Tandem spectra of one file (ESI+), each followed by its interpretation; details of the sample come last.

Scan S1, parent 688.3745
> 69.0342	107 = C4H5O+
> 85.0289	511 = C4H5O2+
> 87.0445	200 = C4H7O2+
> 97.0288	353 = C5H5O2+
> 109.1012	129 = C8H13+
> 115.0391	757 = C5H7O3+
> 123.1169	227 = C9H15+
> 127.0389	282 = C6H7O3+
> 133.0496	717 = C5H9O4+
> 137.1325	115 = C10H17+
> 145.0494	792 = C6H9O4+
> 150.0760	106 = C5H12NO4+
> 163.0600	431 = C6H11O5+
> 179.1793	708 = C13H23+
> 181.0489	118 = C9H9O4+
> 197.1898	1000 = C13H25O+
> 209.0801	169 = C11H13O4+
> 223.0601	157 = C11H11O5+
> 259.0806	84 = C11H15O7+
> 281.1021	60 = C14H17O6+
> 295.1020	117 = C11H19O9+
> 301.1069	128 = C17H17O5+
> 325.1146	120 = C15H19NO7+•
> 329.1023	108 = C18H17O6+
> 329.2316	112 = C18H33O5+
> 347.1123	543 = C18H19O7+
> 359.2426	215 = C19H35O6+
> 377.2553	143 = C22H35NO4+•
-> Ion C30H58NO16+, likely [M+NH4]+ of C30H54O16; structure open. RT 236 s.

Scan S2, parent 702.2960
> 137.0597	30
> 151.0753	181 = C9H11O2+
> 163.0750	30
> 177.0909	22
> 189.0907	58 = C12H13O2+
> 219.1010	25
> 255.1008	31
> 285.1119	40 = C17H17O4+
> 287.1273	263 = C17H19O4+
> 313.1430	241 = C19H21O4+
> 331.1535	1000 = C19H23O5+
> 343.1533	37
-> Ion C32H48NO16+, likely [M+NH4]+ of C32H44O16; structure open. Likely class: 2-arylbenzofuran flavonoids. RT 237 s.

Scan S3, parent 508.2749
> 67.0549	22
> 81.0705	22
> 95.0494	21
> 95.0858	27
> 97.1016	26
> 100.0396	609 = C4H6NO2+
> 109.1013	27
> 119.0858	24
> 125.0963	74 = C8H13O+
> 134.0600	37
> 135.1166	25
> 150.0912	65 = C9H12NO+
> 175.1480	151 = C13H19+
> 193.1586	189 = C13H21O+
> 211.1691	555 = C13H23O2+
> 229.1794	22
> 274.1799	75 = C17H24NO2+
> 292.1901	216
> 310.2009	659 = C17H28NO4+
> 328.2115	1000 = C17H30NO5+
> 346.2216	43 = C17H32NO6+
-> The ion is C23H42NO11+. RT 238 s.

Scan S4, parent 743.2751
> 81.0340	33 = C5H5O+
> 167.0703	258 = C9H11O3+
> 173.0596	192 = C11H9O2+
> 187.0754	29 = C12H11O2+
> 190.0623	59
> 193.0863	21 = C11H13O3+
> 203.0703	32 = C12H11O3+
> 205.0858	1000 = C12H13O3+
> 217.0858	213 = C13H13O3+
> 219.1014	53 = C13H15O3+
> 235.0963	272 = C13H15O4+
> 247.0954	74 = C14H15O4+
> 265.1069	268 = C14H17O5+
> 323.1283	25 = C20H19O4+
> 330.1090	63
> 331.1171	38 = C18H19O6+
> 351.1232	54 = C21H19O5+
> 371.1473	37
> 383.1488	127
> 401.1600	98
-> [M+H]+ of C34H46O18. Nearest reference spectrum Eleutheroside E, COc1cc(C2OCC3C(c4cc(OC)c(OC5OC(CO)C(O)C(O)C5O)c(OC)c4)OCC23)cc(OC)c1OC1OC(CO)C(O)C(O)C1O; the fit is partial, so an isomer is as likely. RT 239 s.

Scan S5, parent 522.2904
> 73.0290	94 = C3H5O2+
> 85.0290	158 = C4H5O2+
> 115.0392	123 = C5H7O3+
> 119.0857	87 = C9H11+
> 121.1014	75 = C9H13+
> 133.0495	293 = C5H9O4+
> 133.1011	157 = C10H13+
> 147.0652	279 = C6H11O4+
> 147.1167	196 = C11H15+
> 159.1169	61 = C12H15+
> 165.1273	59 = C11H17O+
> 173.1323	218 = C13H17+
> 175.1481	1000 = C13H19+
> 185.1325	101 = C14H17+
> 187.1481	317 = C14H19+
> 189.1641	69 = C14H21+
> 191.1429	57 = C13H19O+
> 193.1587	356 = C13H21O+
> 199.1477	103 = C15H19+
> 211.1485	78 = C16H19+
> 217.1584	121 = C15H21O+
> 235.1691	63 = C15H23O2+
> 253.1586	83 = C18H21O+
> 259.1692	70 = C17H23O2+
> 271.1691	300 = C18H23O2+
> 289.1796	559
> 307.1901	916
> 325.2007	284 = C18H29O5+
-> Ion C24H44NO11+, likely [M+NH4]+ of C24H40O11; structure open. RT 240 s.

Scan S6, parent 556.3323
> 69.0342	28
> 81.0704	54 = C6H9+
> 83.0860	38
> 85.0289	607 = C4H5O2+
> 88.0399	61
> 91.0394	52 = C3H7O3+
> 95.0860	153 = C7H11+
> 97.0288	135 = C5H5O2+
> 97.1016	61 = C7H13+
> 109.0288	33
> 109.1015	253 = C8H13+
> 115.1119	35
> 123.1170	369 = C9H15+
> 127.0390	331 = C6H7O3+
> 137.1324	168 = C10H17+
> 139.1478	37
> 145.0495	908 = C6H9O4+
> 163.0600	547 = C6H11O5+
> 179.1793	1000 = C13H23+
> 197.1899	905 = C13H25O+
> 329.1378	27
> 347.1494	60
> 358.2578	48 = C19H36NO5+
> 359.2409	123
> 376.2682	144 = C19H38NO6+
> 377.2528	38
> 394.2798	314 = C19H40NO7+
> 556.3369	87 = C25H50NO12+ precursor
-> The ion is C25H50NO12+. RT 240 s.

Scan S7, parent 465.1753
> 107.0494	53 = C7H7O+
> 123.0441	38
> 151.0389	1000 = C8H7O3+
> 165.0547	23
> 183.0651	351 = C9H11O4+
> 257.0804	63 = C15H13O4+
> 271.0956	24
> 285.1119	51 = C17H17O4+
> 303.0508	68 = C15H11O7+
> 303.1224	481 = C17H19O5+
> 465.1751	42 = C23H29O10+ precursor
-> Ion formula probably C23H29O10+. RT 241 s.

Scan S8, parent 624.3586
> 53.9981	14
> 57.0738	16
> 82.9370	15
> 85.0287	49 = C4H5O2+
> 97.0286	21
> 103.0390	48 = C4H7O3+
> 109.0289	26 = C6H5O2+
> 127.0391	104 = C6H7O3+
> 145.0492	63 = C6H9O4+
> 147.0184	14
> 167.0548	18
> 167.8892	14
> 187.0607	26 = C8H11O5+
> 258.9784	16
> 271.0799	18
> 282.2424	36 = C17H32NO2+
> 300.2531	345 = C17H34NO3+
> 318.2635	551 = C17H36NO4+
> 338.8737	16
> 342.2631	20
> 397.1400	20
> 478.5444	17
> 562.3602	36 = C28H52NO10+
> 581.9734	18
> 588.3315	18
> 606.3487	61 = C29H52NO12+
> 624.3578	1000 = C29H54NO13+ precursor
-> The ion is C29H54NO13+. Likely class: Saccharolipids. RT 244 s.

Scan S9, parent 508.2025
> 85.0289	178 = C4H5O2+
> 97.0288	40
> 100.0396	74
> 127.0389	86 = C6H7O3+
> 139.0389	43 = C7H7O3+
> 145.0494	172 = C6H9O4+
> 163.0599	48 = C6H11O5+
> 167.0701	1000 = C9H11O3+
> 193.1588	23
> 211.1693	43 = C13H23O2+
> 292.1899	32
> 310.2010	88 = C17H28NO4+
> 328.2116	153 = C17H30NO5+
> 329.1227	79 = C15H21O8+
> 346.2229	24
-> The ion is C21H34NO13+. Likely class: Organooxygen compounds. RT 244 s.

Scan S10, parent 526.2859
> 81.0706	35
> 84.0450	45 = C4H6NO+
> 85.0290	39
> 95.0859	47 = C7H11+
> 96.0448	203 = C5H6NO+
> 100.0397	780 = C4H6NO2+
> 112.0395	90 = C5H6NO2+
> 114.0555	32
> 121.1012	24
> 130.0499	89 = C5H8NO3+
> 175.1480	36
> 193.1586	30
> 211.1692	97 = C13H23O2+
> 229.1798	25
> 274.1804	36
> 292.1910	122
> 310.2012	580
> 328.2120	351 = C17H30NO5+
> 346.2220	1000 = C17H32NO6+
> 346.2569	58
> 364.2323	375 = C17H34NO7+
> 364.2746	31
> 436.2054	23
> 508.2752	37
-> Ion C23H44NO12+, likely [M+H]+ of C23H43NO12; structure open. Likely class: Fatty Acyls. RT 244 s.

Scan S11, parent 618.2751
> 149.0595	29
> 163.0752	26
> 167.0700	32
> 177.0545	54 = C10H9O3+
> 181.0857	66 = C10H13O3+
> 193.0858	191 = C11H13O3+
> 195.1012	29
> 209.0807	542 = C11H13O4+
> 211.0963	1000 = C11H15O4+
-> Ion C28H44NO14+, likely [M+NH4]+ of C28H40O14; structure open. RT 251 s.
Structure candidates for C28H40O14 [M+NH4]+, most likely first: COc1cc(C(OC2OC(CO)C(O)C(O)C2O)C(CO)Oc2c(OC)cc(CCCO)cc2OC)cc(OC)c1O (in silico): 6%; COc1cc(CCCO)cc(OC)c1OC(CO)C(O)c1cc(OC)c(OC2OC(CO)C(O)C(O)C2O)c(OC)c1 (in silico): 4%; COc1cc(C(O)C(COC2OC(CO)C(O)C(O)C2O)Oc2c(OC)cc(CCCO)cc2OC)cc(OC)c1O (in silico): 3%; other: 87%

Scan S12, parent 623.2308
> 205.0472	48 = C9H10NaO4+
> 234.0861	93 = C11H15NaO4+•
> 234.1093	6
> 235.0943	9
> 247.0938	10
> 249.0730	30 = C11H14NaO5+
> 315.0851	8
> 367.1003	8
> 381.1151	105 = C16H22NaO9+
> 393.1145	19 = C17H22NaO9+
> 395.1312	92 = C17H24NaO9+
> 411.1257	18 = C17H24NaO10+
> 413.1547	13
> 431.1652	6
> 461.1780	291 = C22H30NaO9+
> 593.2188	15 = C27H38NaO13+
> 623.2305	1000 = C28H40NaO14+ precursor
-> Ion C28H40NaO14+, likely [M+Na]+ of C28H40O14; structure open. RT 252 s.
Structure candidates for C28H40O14 [M+Na]+, most likely first: COc1cc(CCCO)cc(OC)c1OC(CO)C(O)c1cc(OC)c(OC2OC(CO)C(O)C(O)C2O)c(OC)c1 (in silico): 16%; other: 84%

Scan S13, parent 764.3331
> 167.0702	1000 = C9H11O3+
> 193.0859	102 = C11H13O3+
> 211.0963	535 = C11H15O4+
> 213.1120	59 = C11H17O4+
-> Ion C34H54NO18+, likely [M+NH4]+ of C34H50O18; structure open. RT 253 s.

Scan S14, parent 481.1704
> 123.0441	91 = C7H7O2+
> 151.0389	1000 = C8H7O3+
> 165.0545	28
> 183.0651	312 = C9H11O4+
> 273.0755	87 = C15H13O5+
> 301.1053	34
> 319.1173	436 = C17H19O6+
> 319.2678	47
> 481.1730	37 = C23H29O11+ precursor
-> The ion is C23H29O11+. RT 253 s.

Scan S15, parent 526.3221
> 81.0702	39
> 88.0398	46 = C3H6NO2+
> 95.0859	63 = C7H11+
> 100.0399	30
> 102.0553	50 = C4H8NO2+
> 107.0858	30
> 109.1014	70 = C8H13+
> 121.1015	64 = C9H13+
> 133.1011	54 = C10H13+
> 135.1168	52 = C10H15+
> 145.1009	29
> 147.1166	45 = C11H15+
> 149.1326	37
> 159.1168	27
> 173.1327	28
> 229.1949	196 = C17H25+
> 247.2054	217 = C17H27O+
> 264.2321	95 = C17H30NO+
> 265.2160	141 = C17H29O2+
> 274.2172	48 = C18H28NO+
> 282.2429	80 = C17H32NO2+
> 292.2267	131
> 300.2532	78 = C17H34NO3+
> 310.2372	333
> 318.2647	59 = C17H36NO4+
> 328.2479	942 = C18H34NO4+
> 346.2585	1000 = C18H36NO5+
> 364.2692	141 = C18H38NO6+
-> Ion C24H48NO11+, likely [M+H]+ of C24H47NO11; structure open. RT 254 s.

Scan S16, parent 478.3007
> 85.0289	73 = C4H5O2+
> 102.0553	296 = C4H8NO2+
> 127.0387	33
> 145.0495	35
> 220.2056	73 = C15H26N+
> 244.2059	24
> 262.2162	96 = C17H28NO+
> 280.2267	429 = C17H30NO2+
> 298.2374	761 = C17H32NO3+
> 316.2479	1000 = C17H34NO4+
> 358.2596	39
> 442.2823	28
> 460.2906	77 = C23H42NO8+
> 478.3007	851 = C23H44NO9+ precursor
-> Ion formula probably C23H44NO9+. RT 256 s.

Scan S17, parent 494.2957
> 60.0451	27
> 85.0289	88 = C4H5O2+
> 102.0553	538 = C4H8NO2+
> 127.0389	43 = C6H7O3+
> 145.0492	23
> 260.2002	89 = C17H26NO+
> 264.1082	21
> 278.2110	310
> 296.2215	408 = C17H30NO3+
> 314.2322	1000 = C17H32NO4+
> 332.2430	297 = C17H34NO5+
> 332.2819	20
> 440.2657	22
> 458.2734	32
> 476.2850	384 = C23H42NO9+
> 494.2951	261 = C23H44NO10+ precursor
-> Ion C23H44NO10+, likely [M+H]+ of C23H43NO10; structure open. Likely class: Fatty Acyls. RT 257 s.
Structure candidates for C23H43NO10 [M+H]+, most likely first: O=C(CCCCCCCCC1NC(CO)C(O)C1O)CCCOC1OC(CO)C(O)C(O)C1O (in silico): 8%; O=C(CCCO)CCCCCCCCC1NC(CO)C(O)C1OC1OC(CO)C(O)C(O)C1O (in silico): 4%; other: 88%

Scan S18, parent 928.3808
> 151.0750	25
> 153.0543	24
> 167.0705	47 = C9H11O3+
> 177.0907	21
> 181.0859	22
> 193.0859	25
> 313.1065	24
> 327.1231	73 = C19H19O5+
> 339.1210	59
> 341.1390	71 = C20H21O5+
> 353.1375	22
> 355.1537	36
> 359.1484	1000 = C20H23O6+
> 361.1646	113 = C20H25O6+
> 367.1526	22
> 371.1487	308 = C21H23O6+
> 373.1636	41 = C21H25O6+
> 389.1583	20
> 509.2161	51 = C29H33O8+
> 521.2067	79 = C19H37O16+
-> Ion C43H62NO21+, likely [M+NH4]+ of C43H58O21; structure open. Likely class: 2-arylbenzofuran flavonoids. RT 258 s.

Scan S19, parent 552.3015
> 95.0857	23
> 119.0856	76 = C9H11+
> 133.1012	598 = C10H13+
> 135.1167	98 = C10H15+
> 175.1480	1000 = C13H19+
> 193.1585	227 = C13H21O+
-> Ion C25H46NO12+, likely [M+NH4]+ of C25H42O12; structure open. Likely class: Prenol lipids. RT 258 s.
Structure candidates for C25H42O12 [M+NH4]+, most likely first: CC1=C(C=CC(C)OC2OC(CO)C(O)C(O)C2O)C(C)(C)CC(OC2OC(CO)C(O)C(O)C2O)C1: 23%; 3-hydroxy-beta-ionol 3-[glucosyl-(1->6)-glucoside], CC1=C(C=CC(C)O)C(C)(C)CC(OC2OC(COC3OC(CO)C(O)C(O)C3O)C(O)C(O)C2O)C1: 6%; other: 71%

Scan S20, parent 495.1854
> 102.0553	23
> 123.0440	35
> 137.0597	32
> 151.0389	1000 = C8H7O3+
> 165.0546	20
> 183.0651	303 = C9H11O4+
> 287.0910	59 = C16H15O5+
> 315.1221	22
> 315.2365	29
> 333.1329	334 = C18H21O6+
> 451.1921	30
> 477.2925	21
> 495.1884	93 = C24H31O11+ precursor
-> The ion is C24H31O11+. RT 258 s.

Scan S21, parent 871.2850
> 69.0705	47 = C5H9+
> 71.0498	107 = C4H7O+
> 85.0289	352 = C4H5O2+
> 129.0547	258 = C6H9O3+
> 147.0649	76 = C6H11O4+
> 204.0654	39
> 215.1271	53 = C11H19O4+
> 261.1333	40 = C12H21O6+
> 287.0547	1000 = C15H11O6+
> 449.1075	292 = C21H21O11+
-> The ion is C39H51O22+. Likely class: Flavonoids. RT 260 s.

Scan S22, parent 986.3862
> 93.0341	34
> 121.0650	34
> 149.0595	104 = C9H9O2+
> 153.0910	48 = C9H13O2+
> 167.0702	94 = C9H11O3+
> 177.0545	141 = C10H9O3+
> 181.0495	172 = C9H9O4+
> 181.0857	154 = C10H13O3+
> 191.0701	321 = C11H11O3+
> 193.0855	23
> 195.0652	24
> 205.0855	24
> 209.0806	1000 = C11H13O4+
> 219.1014	34
> 233.0807	31
> 235.0958	29
> 263.0910	151 = C14H15O5+
> 357.1317	41 = C20H21O6+
> 385.1283	63 = C21H21O7+
> 387.1441	35
> 399.1439	30
> 417.1540	226 = C22H25O8+
> 579.2068	36
> 741.2645	51 = C27H49O23+
-> Ion C45H64NO23+, likely [M+NH4]+ of C45H60O23; structure open. Likely class: Lignan glycosides. RT 260 s.

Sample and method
Organism or sample type: Arisaema triphyllum
Acquired on: Orbitrap Fusion
This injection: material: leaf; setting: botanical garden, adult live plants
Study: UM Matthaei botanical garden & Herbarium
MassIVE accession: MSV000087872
